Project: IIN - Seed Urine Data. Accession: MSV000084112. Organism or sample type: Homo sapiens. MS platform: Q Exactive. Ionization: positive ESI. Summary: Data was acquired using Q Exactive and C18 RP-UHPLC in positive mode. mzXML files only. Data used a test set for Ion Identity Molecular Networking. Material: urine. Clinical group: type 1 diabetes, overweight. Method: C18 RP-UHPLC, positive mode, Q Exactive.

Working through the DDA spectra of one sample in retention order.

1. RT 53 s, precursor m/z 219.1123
	ion 61.040: 14
	ion 68.050: 17 C4H6N+ (C8H9NO2 lost)
	ion 72.081: 6 C4H10N+ (C8H5NO2 lost)
	ion 76.039: 5 C2H6NO2+ (C10H9N lost)
	ion 81.034: 4 C5H5O+ (C7H10N2O lost)
	ion 84.045: 4 C4H6NO+ (C8H9NO lost)
	ion 84.081: 5 C5H10N+ (C7H5NO2 lost)
	ion 85.028: 12 C4H5O2+ (C8H10N2 lost)
	ion 88.039: 5 C3H6NO2+ (C9H9N lost)
	ion 90.948: 6
	ion 100.075: 5 C5H10NO+ (C7H5NO lost)
	ion 113.060: 4 C6H9O2+ (C6H6N2 lost)
	ion 114.091: 9 C6H12NO+ (C6H3NO lost)
	ion 116.053: 5
	ion 118.086: 4
	ion 130.050: 6
	ion 137.060: 5 C8H9O2+ (C4H6N2 lost)
	ion 144.102: 15
	ion 146.060: 11 C9H8NO+ (C3H7NO lost)
	ion 147.092: 17 C9H11N2+ (C3H4O2 lost)
	ion 148.988: 5
	ion 159.065: 4
	ion 173.096: 4
	ion 175.123: 21 C11H15N2+ (CO2 lost)
	ion 176.071: 6 C10H10NO2+ (C2H5N lost)
	ion 177.967: 12
	ion 191.081: 5 C10H11N2O2+ (C2H4 lost)
	ion 219.113: 100 C12H15N2O2+ (precursor)
Annotation: Ion formula C12H15N2O2+; adduct and structure open.

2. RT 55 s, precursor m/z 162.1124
	ion 57.034: 5 C3H5O+ (C4H11NO2 lost)
	ion 60.081: 20 C3H10N+ (C4H6O3 lost)
	ion 69.034: 16 C4H5O+ (C3H11NO2 lost)
	ion 72.081: 6 C4H10N+ (C3H6O3 lost)
	ion 73.029: 4 C3H5O2+ (C4H11NO lost)
	ion 73.084: 5
	ion 74.060: 8 C3H8NO+ (C4H8O2 lost)
	ion 76.039: 7 C2H6NO2+ (C5H10O lost)
	ion 84.960: 17
	ion 85.028: 31 C4H5O2+ (C3H11NO lost)
	ion 96.044: 4 C5H6NO+ (C2H10O2 lost)
	ion 97.028: 11
	ion 99.044: 7 C5H7O2+ (C2H9NO lost)
	ion 102.055: 5 C4H8NO2+ (C3H8O lost)
	ion 102.091: 8 C5H12NO+ (C2H4O2 lost)
	ion 102.970: 5
	ion 103.039: 30 C4H7O3+ (C3H9N lost)
	ion 105.033: 15
	ion 116.997: 6
	ion 117.055: 4 C5H9O3+ (C2H7N lost)
	ion 120.065: 7 C4H10NO3+ (C3H6 lost)
	ion 124.039: 7
	ion 127.039: 6
	ion 135.008: 8
	ion 135.055: 10
	ion 139.029: 6
	ion 144.065: 6
	ion 162.113: 100 C7H16NO3+ (precursor)
Annotation: Ion formula C7H16NO3+; adduct and structure open.

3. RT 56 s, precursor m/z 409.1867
	ion 146.060: 20 C9H8NO+
	ion 159.092: 3
	ion 188.071: 100 C11H10NO2+
	ion 189.074: 5
	ion 205.097: 24 C11H13N2O2+
Annotation: Ion formula C22H25N4O4+; adduct and structure open.
Chance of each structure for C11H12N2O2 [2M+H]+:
  Tryptophan, NC(Cc1c[nH]c2ccccc12)C(=O)O 0.30
  not listed 0.70
